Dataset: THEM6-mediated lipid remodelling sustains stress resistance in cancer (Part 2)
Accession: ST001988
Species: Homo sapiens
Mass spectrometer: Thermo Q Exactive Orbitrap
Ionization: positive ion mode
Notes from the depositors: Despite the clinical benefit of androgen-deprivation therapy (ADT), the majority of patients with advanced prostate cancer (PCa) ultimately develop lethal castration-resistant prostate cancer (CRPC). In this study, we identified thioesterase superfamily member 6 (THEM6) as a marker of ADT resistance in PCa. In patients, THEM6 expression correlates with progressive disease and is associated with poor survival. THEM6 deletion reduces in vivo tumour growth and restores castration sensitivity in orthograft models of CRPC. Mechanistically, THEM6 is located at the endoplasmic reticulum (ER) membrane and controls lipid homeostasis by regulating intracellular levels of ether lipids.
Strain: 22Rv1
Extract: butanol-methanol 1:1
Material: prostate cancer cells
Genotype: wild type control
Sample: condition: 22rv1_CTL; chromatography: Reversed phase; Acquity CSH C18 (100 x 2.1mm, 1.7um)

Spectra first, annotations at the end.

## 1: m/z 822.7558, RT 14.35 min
# >50%
549.4886 [C35H65O4+] / 551.5042 [C35H67O4+]
# 20-50%
523.4738 [C33H63O4+] / 577.5196 [C37H69O4+]
# 5-20%
59.0607 / 81.0700 [C6H9+] / 83.0855 [C6H11+] / 95.0857 [C7H11+] / 97.1013 [C7H13+] / 239.2380 [C16H31O+] / 313.2750 [C19H37O3+]
# <5%
71.0856 / 85.1013 [C6H13+] / 109.1014 [C8H13+] / 123.1168 / 137.1327 / 211.2085 / 237.2199 / 330.2590 / 550.4949 / 579.5322 / 619.4764
## 2: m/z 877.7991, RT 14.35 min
# >50%
578.5152 [C36H68NO4+]
# 20-50%
66.0216 [C3H2N2+•] / 88.1120 [C5H14N+] / 110.0527 / 121.1019 [C9H13+] / 139.8174 / 153.8991 / 260.9309 / 298.0797 / 331.7936 / 509.8164 / 577.5128 [C32H69N2O6+] / 596.2503
## 3: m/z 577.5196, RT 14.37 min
# >50%
577.5212 [precursor]
# 20-50%
95.0856 [C7H11+]
# 5-20%
57.0702 [C4H9+] / 67.0545 [C5H7+] / 69.0700 [C5H9+] / 71.0858 [C5H11+] / 81.0701 [C6H9+] / 83.0855 [C6H11+] / 85.1012 [C6H13+] / 95.9554 / 97.1016 [C7H13+] / 98.9410 / 109.1012 [C8H13+] / 121.1016 [C9H13+] / 135.1172 [C10H15+] / 239.2371 [C16H31O+] / 245.8320 / 282.8411 / 541.1734 / 561.6719
## 4: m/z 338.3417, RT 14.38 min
# >50%
338.3418 [precursor]
# 20-50%
83.0856 [C6H11+] / 97.1013 [C7H13+] / 303.3055 [C22H39+ (H2O + NH3 lost)] / 321.3146 [C22H41O+ (NH3 lost)]
# 5-20%
57.0703 [C4H9+] / 69.0700 [C5H9+] / 81.0699 [C6H9+] / 95.0853 [C7H11+] / 109.1014 [C8H13+] / 111.1168 [C8H15+] / 135.1165 [C10H15+] / 149.1323 [C11H17+] / 163.1486 [C12H19+] / 191.1796
# <5%
100.0760 [C5H10NO+] / 114.0915 [C6H12NO+] / 121.1012 [C9H13+] / 123.1170 [C9H15+] / 125.1321 [C9H17+] / 128.1072 [C7H14NO+] / 212.2012 [C13H26NO+]
## 5: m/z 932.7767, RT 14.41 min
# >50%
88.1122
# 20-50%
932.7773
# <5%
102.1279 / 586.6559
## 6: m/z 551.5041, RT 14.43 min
# >50%
551.5049 [precursor]
# 5-20%
57.0702 [C4H9+] / 71.0860 [C5H11+] / 85.1012 [C6H13+] / 95.0856 [C7H11+] / 97.1016 [C7H13+] / 109.1014 [C8H13+] / 164.0633 / 181.9240 / 239.2362 [C16H31O+]
## 7: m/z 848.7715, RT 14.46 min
# >50%
549.4893 [C35H65O4+] / 575.4995 / 577.5203 [C37H69O4+]
# 20-50%
579.5349 [C37H71O4+]
# 5-20%
106.0765 / 360.8268 / 550.4695 / 797.2672
## 8: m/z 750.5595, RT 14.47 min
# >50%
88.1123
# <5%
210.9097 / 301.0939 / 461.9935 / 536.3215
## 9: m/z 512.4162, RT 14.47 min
# >50%
89.0598 [C4H9O2+] / 133.0860 [C6H13O3+] / 327.2026 [C14H31O8+]
# 20-50%
177.1127 [C8H17O4+]
# 5-20%
67.0229 / 151.8781 / 256.2627 [C16H34NO+] / 283.2635
## 10: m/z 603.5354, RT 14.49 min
# >50%
603.5344 [precursor]
# 20-50%
81.0700 [C6H9+] / 83.0857 [C6H11+] / 95.0857 [C7H11+] / 265.2529 [C18H33O+]
# 5-20%
69.0701 [C5H9+] / 97.1013 [C7H13+] / 109.1014 [C8H13+] / 111.1169 [C8H15+] / 121.1015 [C9H13+] / 135.1169 [C10H15+] / 247.2413 [C18H31+] / 367.1177 / 406.8156
# <5%
51.9889 / 62.9530 / 85.0646 [C5H9O+] / 88.0462 / 281.7488
## 11: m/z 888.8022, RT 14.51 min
# >50%
577.5190 [C37H69O4+] / 589.5196 [C38H69O4+] / 615.5312
# 20-50%
313.2732 [C19H37O3+] / 339.2906 [C21H39O3+] / 563.5022 [C36H67O4+] / 591.5352 [C38H71O4+] / 603.5320
# 5-20%
81.0700 [C6H9+] / 83.0854 [C6H11+] / 95.0852 [C7H11+] / 109.1013 [C8H13+] / 121.1013 [C9H13+] / 121.9541 / 135.1171 [C10H15+] / 265.2533 [C18H33O+] / 273.2581 [C20H33+] / 543.6271 / 565.5157 / 575.5077 / 617.5514 [C40H73O4+] / 802.9738
## 12: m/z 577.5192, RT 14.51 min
# >50%
577.5189 [precursor]
# 20-50%
95.0856 [C7H11+]
# 5-20%
57.0703 [C4H9+] / 67.0545 [C5H7+] / 69.0700 [C5H9+] / 71.0858 [C5H11+] / 81.0700 [C6H9+] / 83.0855 [C6H11+] / 85.1012 [C6H13+] / 97.1013 [C7H13+] / 109.1012 [C8H13+] / 111.1170 [C8H15+] / 121.1013 [C9H13+] / 123.1169 [C9H15+] / 135.1168 [C10H15+] / 239.2369 [C16H31O+] / 265.2521 [C18H33O+]
# <5%
55.0546 [C4H7+] / 137.1326 [C10H17+] / 149.1326 [C11H17+] / 151.1484 [C11H19+] / 247.2419 [C18H31+]
## 13: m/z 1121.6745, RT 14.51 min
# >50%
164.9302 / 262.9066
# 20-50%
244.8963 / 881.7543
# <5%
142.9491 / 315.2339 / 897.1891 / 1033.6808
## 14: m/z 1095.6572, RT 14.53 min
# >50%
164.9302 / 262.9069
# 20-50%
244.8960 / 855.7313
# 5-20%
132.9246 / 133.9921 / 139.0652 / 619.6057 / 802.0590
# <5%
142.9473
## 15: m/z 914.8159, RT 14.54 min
# >50%
615.5319
# 20-50%
83.0855 [C6H11+] / 95.0860 [C7H11+] / 375.8988 / 382.9306 / 441.5199 / 591.5334 [C38H71O4+] / 603.5321
# 5-20%
373.2281
## 16: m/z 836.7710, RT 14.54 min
# >50%
537.4880 [C34H65O4+] / 563.5015 [C36H67O4+] / 565.5197 [C36H69O4+]
# 20-50%
577.5205 [C37H69O4+] / 579.5302
# 5-20%
66.0842 / 88.9709 / 89.0306 / 317.1746 / 414.8846 / 551.4992 / 558.7422 / 823.6920
## 17: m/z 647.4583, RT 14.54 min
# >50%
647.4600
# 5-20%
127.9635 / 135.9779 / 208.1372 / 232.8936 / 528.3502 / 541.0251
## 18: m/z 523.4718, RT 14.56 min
# >50%
523.4717 [precursor]
# 20-50%
57.0703 [C4H9+] / 71.0859 [C5H11+] / 95.0857 [C7H11+]
# 5-20%
81.0703 [C6H9+] / 85.1015 [C6H13+] / 97.1011 [C7H13+] / 109.1012 [C8H13+] / 123.1171 [C9H15+] / 137.1334 [C10H17+] / 211.2064 [C14H27O+]
# <5%
58.0884 / 67.0545 [C5H7+] / 83.0858 [C6H11+] / 96.9438 / 111.1168 [C8H15+] / 130.0215
## 19: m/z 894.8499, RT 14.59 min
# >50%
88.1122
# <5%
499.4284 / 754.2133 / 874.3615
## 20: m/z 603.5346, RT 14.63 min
# >50%
603.5359 [precursor]
# 20-50%
81.0699 [C6H9+]
# 5-20%
69.0701 [C5H9+] / 83.0856 [C6H11+] / 95.0856 [C7H11+] / 97.1014 [C7H13+] / 109.1013 [C8H13+] / 121.1014 [C9H13+] / 135.1172 [C10H15+] / 265.2536 [C18H33O+]
# <5%
57.0703 [C4H9+] / 149.1325 [C11H17+] / 267.2698 [C18H35O+] / 295.8538 / 339.2888 [C21H39O3+]
## 21: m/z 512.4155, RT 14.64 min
# >50%
89.0597 [C4H9O2+] / 133.0860 [C6H13O3+] / 327.2025 [C14H31O8+]
# 20-50%
177.1117 [C8H17O4+]
# 5-20%
192.9624 / 195.8650 / 221.1394 [C10H21O5+] / 236.1408 / 283.2635
## 22: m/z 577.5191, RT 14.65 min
# >50%
577.5197 [precursor]
# 20-50%
95.0857 [C7H11+]
# 5-20%
57.0702 [C4H9+] / 71.0857 [C5H11+] / 81.0699 [C6H9+] / 83.0857 [C6H11+] / 85.1014 [C6H13+] / 97.1013 [C7H13+] / 109.1012 [C8H13+] / 121.1013 [C9H13+] / 123.1167 [C9H15+] / 135.1169 [C10H15+] / 239.2369 [C16H31O+] / 247.2422 [C18H31+] / 265.2539 [C18H33O+] / 313.2733 [C19H37O3+]
# <5%
67.0544 [C5H7+] / 69.0702 [C5H9+] / 86.1066 / 109.0134 / 128.0078
## 23: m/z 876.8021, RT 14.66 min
# >50%
577.5197 [C37H69O4+]
# 20-50%
603.5352 [C39H71O4+]
# 5-20%
81.0700 [C6H9+] / 83.0856 [C6H11+] / 95.0856 [C7H11+] / 97.1014 [C7H13+] / 109.1012 [C8H13+] / 121.1012 [C9H13+] / 239.2367 [C16H31O+] / 265.2524 [C18H33O+] / 313.2739 [C19H37O3+] / 339.2892 [C21H39O3+] / 551.5039 [C35H67O4+] / 575.5037 [C37H67O4+] / 579.5353 [C37H71O4+] / 605.5510 [C39H73O4+]
# <5%
71.0858 / 123.1168 / 135.1170 [C10H15+] / 247.2421 [C18H31+] / 549.4884 [C35H65O4+] / 578.5224
## 24: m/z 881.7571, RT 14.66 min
# >50%
881.7571 [precursor]
# 5-20%
577.5220 [C37H69O4+] / 599.5027 / 625.5137
# <5%
113.8585 / 113.9863 / 135.1181 / 172.1764 / 409.6855 / 429.5165 / 439.7504 / 494.8703 / 509.9017 / 575.5026 / 593.2955 / 597.4891 [C37H66NaO4+] / 603.5364 [C39H71O4+] / 609.4658
## 25: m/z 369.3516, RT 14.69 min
# >50%
369.3517 [precursor]
# 20-50%
161.1325 [C12H17+]
# 5-20%
81.0700 [C6H9+] / 83.0855 [C6H11+] / 95.0856 [C7H11+] / 109.1013 [C8H13+] / 123.1167 [C9H15+] / 135.1169 [C10H15+] / 147.1170 [C11H15+] / 149.1325 [C11H17+] / 163.1481 [C12H19+] / 175.1481 [C13H19+] / 189.1640 [C14H21+] / 203.1797 [C15H23+] / 215.1794 [C16H23+] / 233.2264 [C17H29+] / 243.2110 [C18H27+] / 257.2271 [C19H29+] / 259.2423 [C19H31+]
# <5%
97.1013 [C7H13+] / 121.1013 [C9H13+] / 287.2730 [C21H35+ (C6H10 lost)]

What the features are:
1 (822.7558): Lipid: TG 48:1 (C51H96O6, [M+NH4]+).
2 (877.7991): Ion formula C54H105N2O6+; adduct and structure open. Another ion of the same compound would help confirm this. Estimated probability 0.93.
3 (577.5196): Ion formula C37H69O4+; adduct and structure open.
4 (338.3417): Likely formula C22H43NO ([M+H]+, ion C22H44NO+). Likely class: Fatty Acyls. Estimated probability 0.97.
5 (932.7767): No confident match or formula.
6 (551.5041): Ion formula C35H67O4+; adduct and structure open. Likely class: Glycerolipids.
7 (848.7715): Level 3: TG 50:2 | C53H98O6 | [M+NH4]+.
8 (750.5595): Not annotated.
9 (512.4162): Likely formula C26H54O8 ([M+NH4]+, ion C26H58NO8+). Likely class: Organooxygen compounds. Estimated probability 0.95.
Structure candidates for C26H54O8 [M+NH4]+, most likely first: Dodecylheptaglycol, CCCCCCCCCCCCOCCOCCOCCOCCOCCOCCOCCO: 0.30; CCCCCCCCCCC(C)OCCOCCOCCOCCOCCOCCOCCO (in silico): 0.05; other: 0.65
10 (603.5354): Ion formula C39H71O4+; adduct and structure open. Likely class: Glycerolipids.
11 (888.8022): triacylglycerol; TG 53:3; C56H102O6; [M+NH4]+. Only the total of carbons and double bonds is known.
12 (577.5192): Ion formula C37H69O4+; adduct and structure open. Likely class: Glycerolipids.
13 (1121.6745): Unassigned.
14 (1095.6572): Not annotated.
15 (914.8159): [M+NH4]+ of TG 55:4, C58H104O6 (rule-based lipid annotation).
16 (836.7710): Level 3: TG 49:1 | C52H98O6 | [M+NH4]+.
17 (647.4583): Not annotated.
18 (523.4718): Likely formula C33H64O5 ([M+H-H2O]+, ion C33H63O4+). Likely class: Glycerolipids.
19 (894.8499): Ion formula C56H112NO6+; adduct and structure open. Estimated probability 0.91.
20 (603.5346): Likely formula C39H72O5 ([M+H-H2O]+, ion C39H71O4+). Likely class: Glycerolipids.
21 (512.4155): Likely formula C26H54O8 ([M+NH4]+, ion C26H58NO8+). Likely class: Organooxygen compounds.
Structure candidates for C26H54O8 [M+NH4]+, most likely first: Dodecylheptaglycol, CCCCCCCCCCCCOCCOCCOCCOCCOCCOCCOCCO: 0.30; CCCCCCCCCCC(C)OCCOCCOCCOCCOCCOCCOCCO (in silico): 0.05; other: 0.65
22 (577.5191): Ion formula C37H69O4+; adduct and structure open. Likely class: Glycerolipids.
23 (876.8021): triacylglycerol; TG 52:2; C55H102O6; [M+NH4]+. Sum composition; the individual chains are not resolved.
24 (881.7571): Best ion formula, uncertain: C55H102NaO6+.
25 (369.3516): Ion formula C27H45+; adduct and structure open. Likely class: Steroids and steroid derivatives. Estimated probability 1.00.
